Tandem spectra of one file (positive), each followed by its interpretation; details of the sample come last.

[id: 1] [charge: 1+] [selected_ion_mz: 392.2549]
(57.0695; 100) [C4H9+]
(83.0858; 10) [C6H11+]
(85.0646; 11) [C5H9O+]
(94.0641; 11) [C6H8N+]
(207.1118; 12) [C11H15N2O2+]
(224.1399; 10) [C11H18N3O2+]
(308.1967; 86) [C16H26N3O3+ (C5H8O lost)]
(309.2001; 32)
(374.2434; 31) [C21H32N3O3+ (H2O lost)]
(376.2572; 38)
ID: Best ion formula, uncertain: C21H34N3O4+. Confidence 0.81. Eluted at 2.1 min.

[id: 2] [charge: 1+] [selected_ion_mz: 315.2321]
(117.0695; 42) [C9H9+]
(129.0702; 39) [C10H9+]
(143.0854; 56) [C11H11+]
(155.0852; 46) [C12H11+]
(157.1012; 85) [C12H13+]
(171.1166; 55) [C13H15+]
(187.1107; 56) [C13H15O+]
(241.1950; 100) [C18H25+ (C3H6O2 lost)]
(242.1971; 38)
(255.2102; 47) [C19H27+ (C2H4O2 lost)]
ID: The ion is C21H31O2+. Confidence 1.00. Eluted at 2.3 min.

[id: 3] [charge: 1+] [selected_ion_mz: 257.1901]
(53.0387; 26) [C4H5+]
(55.0545; 42) [C4H7+]
(77.0386; 46) [C6H5+]
(91.0537; 100) [C7H7+]
(106.0722; 38)
(115.0543; 69) [C9H7+]
(117.0682; 32)
(128.0617; 78) [C10H8+•]
(129.0698; 41) [C10H9+]
(141.0706; 56) [C11H9+]
ID: The ion is C18H25O+. Confidence 0.97. Eluted at 1.0 min.

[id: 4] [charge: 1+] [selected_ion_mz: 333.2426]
(55.0179; 45) [C3H3O+]
(55.0545; 46) [C4H7+]
(59.0490; 27) [C3H7O+]
(67.0540; 24) [C5H7+]
(69.0700; 43) [C5H9+]
(79.0540; 32) [C6H7+]
(91.0542; 100) [C7H7+]
(105.0693; 61) [C8H9+]
(119.0851; 59) [C9H11+]
(129.0698; 23) [C10H9+]
ID: The ion is C21H33O3+. Confidence 1.00. Eluted at 2.4 min.

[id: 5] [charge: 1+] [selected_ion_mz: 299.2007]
(55.0540; 86) [C4H7+]
(67.0540; 58) [C5H7+]
(81.0691; 53) [C6H9+]
(91.0538; 60) [C7H7+]
(105.0694; 92) [C8H9+]
(117.0693; 47) [C9H9+]
(128.0605; 58)
(129.0699; 100) [C10H9+]
(143.0846; 98) [C11H11+]
(156.0908; 53)
ID: The ion is C20H27O2+. Confidence 0.98. Eluted at 3.1 min.

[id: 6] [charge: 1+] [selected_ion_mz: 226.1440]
(55.0180; 41) [C3H3O+]
(57.0700; 50) [C4H9+]
(65.0377; 33) [C5H5+]
(67.0540; 36) [C5H7+]
(68.9963; 100) [C3HO2+]
(72.0444; 38) [C3H6NO+]
(77.0386; 49) [C6H5+]
(97.0280; 30) [C5H5O2+]
(127.0526; 31)
(141.0689; 84) [C11H9+ (CH11NO3 lost)]
ID: The ion is C12H20NO3+. Confidence 0.91. Eluted at 1.0 min.

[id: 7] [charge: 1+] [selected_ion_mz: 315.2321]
(69.0698; 56) [C5H9+]
(117.0695; 40) [C9H9+]
(129.0703; 39) [C10H9+]
(143.0857; 64) [C11H11+]
(157.1011; 40) [C12H13+]
(171.1163; 55) [C13H15+]
(187.1108; 37) [C13H15O+]
(213.1279; 39) [C15H17O+]
(239.1790; 43) [C18H23+ (C3H8O2 lost)]
(241.1951; 100) [C18H25+ (C3H6O2 lost)]
ID: The ion is C21H31O2+. Confidence 0.97. Eluted at 2.3 min.

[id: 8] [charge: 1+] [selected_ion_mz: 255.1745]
(67.0538; 40) [C5H7+]
(77.0386; 100) [C6H5+]
(84.0514; 34)
(91.0545; 73) [C7H7+]
(103.0533; 37) [C8H7+]
(116.0614; 56) [C9H8+•]
(128.0605; 54)
(129.0704; 44) [C10H9+]
(142.0780; 63) [C11H10+•]
(153.0684; 62)
ID: The ion is C18H23O+. Confidence 0.91. Eluted at 1.1 min.
Ranked candidates for C18H22O [M+H]+: 37% CC12CCC3c4ccccc4CCC3C1CCC2=O; 8% Octadeca-2,9,17-triene-4,6-diynal, C=CCCCCCCC=CCC#CC#CC=CC=O; 55% none of these

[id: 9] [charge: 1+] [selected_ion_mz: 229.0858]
(51.0231; 40) [C4H3+]
(53.0326; 9)
(65.0380; 22) [C5H5+]
(68.9961; 20) [C3HO2+]
(77.0384; 100) [C6H5+]
(80.0252; 16) [C5H4O+•]
(91.0463; 9)
(105.0684; 9)
(108.0202; 27) [C6H4O2+•]
(141.0691; 15) [C11H9+ (C3H4O3 lost)]
ID: The ion is C14H13O3+. Confidence 1.00. Eluted at 1.9 min.

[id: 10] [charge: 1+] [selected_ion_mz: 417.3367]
(55.0544; 58) [C4H7+]
(67.0539; 39) [C5H7+]
(69.0703; 45) [C5H9+]
(79.0541; 38) [C6H7+]
(81.0697; 100) [C6H9+]
(91.0541; 47) [C7H7+]
(93.0694; 66) [C7H9+]
(95.0852; 78) [C7H11+]
(105.0694; 70) [C8H9+]
(119.0849; 22) [C9H11+]
ID: Ion C27H45O3+, likely [M+H]+ of C27H44O3; structure open. Confidence 0.71. Eluted at 1.5 min.
Ranked candidates for C27H44O3 [M+H]+: 18% Calcitriol, C=C1C(=CC=C2CCCC3(C)C2CCC3C(C)CCCC(C)(C)O)CC(O)CC1O; 9% Secalciferol, C=C1CCC(O)CC1=CC=C1CCCC2(C)C1CCC2C(C)CCC(O)C(C)(C)O; 7% 3beta,26-dihydroxycholest-5-en-7-one, CC(CO)CCCC(C)C1CCC2C3C(=O)C=C4CC(O)CCC4(C)C3CCC12C; 6% CCC1(O)CCC2(C)C(=CC(=O)C3C2CCC2(C)C(CCCC(C)(C)O)CCC32)C1; 5% 7-keto-25-hydroxycholesterol, CC(CCCC(C)(C)O)C1CCC2C3C(=O)C=C4CC(O)CCC4(C)C3CCC12C; 55% none of these

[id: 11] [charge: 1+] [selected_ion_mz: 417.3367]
(69.0701; 33) [C5H9+]
(81.0691; 37) [C6H9+]
(95.0852; 76) [C7H11+]
(109.1007; 51) [C8H13+]
(119.0853; 34) [C9H11+]
(209.1898; 33) [C14H25O+]
(381.3157; 44) [C27H41O+ (2 H2O lost)]
(399.3256; 100) [C27H43O2+ (H2O lost)]
(400.3283; 41)
(417.3357; 93) [precursor]
ID: The ion is C27H45O3+. Confidence 1.00. Eluted at 1.5 min.

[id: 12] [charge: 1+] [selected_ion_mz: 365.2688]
(55.0541; 86) [C4H7+]
(57.0705; 49) [C4H9+]
(67.0540; 85) [C5H7+]
(69.0700; 94) [C5H9+]
(81.0694; 87) [C6H9+]
(91.0533; 45) [C7H7+]
(95.0864; 43) [C7H11+]
(105.0697; 70) [C8H9+]
(107.0839; 40)
(119.0845; 100) [C9H11+]
ID: The ion is C22H37O4+. Confidence 1.00. Eluted at 2.6 min.

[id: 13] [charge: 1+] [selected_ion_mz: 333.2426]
(55.0185; 94) [C3H3O+]
(59.0490; 38) [C3H7O+]
(67.0541; 58) [C5H7+]
(79.0539; 84) [C6H7+]
(91.0544; 100) [C7H7+]
(105.0688; 40)
(117.0687; 50)
(119.0851; 31) [C9H11+]
(128.0603; 38)
(129.0682; 43)
ID: The ion is C21H33O3+. Confidence 1.00. Eluted at 2.5 min.

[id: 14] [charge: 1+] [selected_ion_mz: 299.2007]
(55.0539; 39) [C4H7+]
(77.0384; 55) [C6H5+]
(79.0540; 29) [C6H7+]
(91.0546; 94) [C7H7+]
(105.0704; 57) [C8H9+]
(115.0540; 100) [C9H7+]
(128.0620; 78) [C10H8+•]
(129.0695; 55) [C10H9+]
(141.0690; 35) [C11H9+]
(155.0851; 28) [C12H11+]
ID: The ion is C20H27O2+. Confidence 1.00. Eluted at 3.1 min.

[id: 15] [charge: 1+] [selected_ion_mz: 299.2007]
(77.0390; 59) [C6H5+]
(79.0543; 47) [C6H7+]
(91.0539; 100) [C7H7+]
(115.0543; 56) [C9H7+]
(117.0689; 30) [C9H9+]
(127.0534; 33) [C10H7+]
(128.0616; 70) [C10H8+•]
(129.0695; 70) [C10H9+]
(141.0693; 67) [C11H9+]
(153.0697; 41) [C12H9+]
ID: The ion is C20H27O2+. Confidence 1.00. Eluted at 3.0 min.

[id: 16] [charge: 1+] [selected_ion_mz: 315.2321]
(55.0546; 68) [C4H7+]
(57.0707; 36) [C4H9+]
(91.0541; 87) [C7H7+]
(105.0691; 48) [C8H9+]
(117.0692; 56) [C9H9+]
(128.0616; 34) [C10H8+•]
(129.0696; 100) [C10H9+]
(143.0856; 66) [C11H11+]
(157.1006; 58) [C12H13+]
(171.1164; 42) [C13H15+]
ID: The ion is C21H31O2+. Confidence 0.94. Eluted at 2.3 min.

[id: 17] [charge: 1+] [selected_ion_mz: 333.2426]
(55.0179; 29) [C3H3O+]
(55.0546; 48) [C4H7+]
(67.0532; 22) [C5H7+]
(69.0697; 35) [C5H9+]
(91.0539; 100) [C7H7+]
(93.0689; 30) [C7H9+]
(105.0696; 39) [C8H9+]
(117.0690; 24) [C9H9+]
(119.0853; 57) [C9H11+]
(143.0846; 26) [C11H11+]
ID: The ion is C21H33O3+. Confidence 1.00. Eluted at 2.3 min.

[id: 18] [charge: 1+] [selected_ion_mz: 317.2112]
(79.0531; 19)
(91.0541; 27) [C7H7+]
(93.0702; 39) [C7H9+]
(97.0643; 18) [C6H9O+]
(105.0696; 56) [C8H9+]
(119.0848; 52) [C9H11+]
(131.0834; 19)
(147.1169; 100) [C11H15+]
(171.1165; 19) [C13H15+]
(317.2086; 24) [precursor]
ID: The ion is C20H29O3+. Confidence 1.00. Eluted at 3.1 min.

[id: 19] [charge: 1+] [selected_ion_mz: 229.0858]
(51.0225; 11) [C4H3+]
(52.0306; 49)
(55.0170; 15) [C3H3O+]
(67.0543; 18) [C5H7+]
(68.9968; 11) [C3HO2+]
(77.0381; 100) [C6H5+]
(78.0408; 14)
(80.0259; 22) [C5H4O+•]
(91.0533; 12) [C7H7+]
(108.0195; 18)
ID: The ion is C14H13O3+. Confidence 0.98. Eluted at 1.9 min.

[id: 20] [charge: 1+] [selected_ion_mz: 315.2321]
(67.0533; 71) [C5H7+]
(81.0690; 44) [C6H9+]
(109.0635; 50)
(129.0695; 53) [C10H9+]
(131.0850; 63) [C10H11+]
(157.1006; 100) [C12H13+]
(171.1171; 54) [C13H15+]
(187.1112; 63) [C13H15O+]
(241.1948; 81) [C18H25+ (C3H6O2 lost)]
(315.2321; 46) [precursor]
ID: The ion is C21H31O2+. Confidence 0.90. Eluted at 2.4 min.

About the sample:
Sample origin: Tunicata
Acquired on: 6545 Q-TOF LC/MS
Study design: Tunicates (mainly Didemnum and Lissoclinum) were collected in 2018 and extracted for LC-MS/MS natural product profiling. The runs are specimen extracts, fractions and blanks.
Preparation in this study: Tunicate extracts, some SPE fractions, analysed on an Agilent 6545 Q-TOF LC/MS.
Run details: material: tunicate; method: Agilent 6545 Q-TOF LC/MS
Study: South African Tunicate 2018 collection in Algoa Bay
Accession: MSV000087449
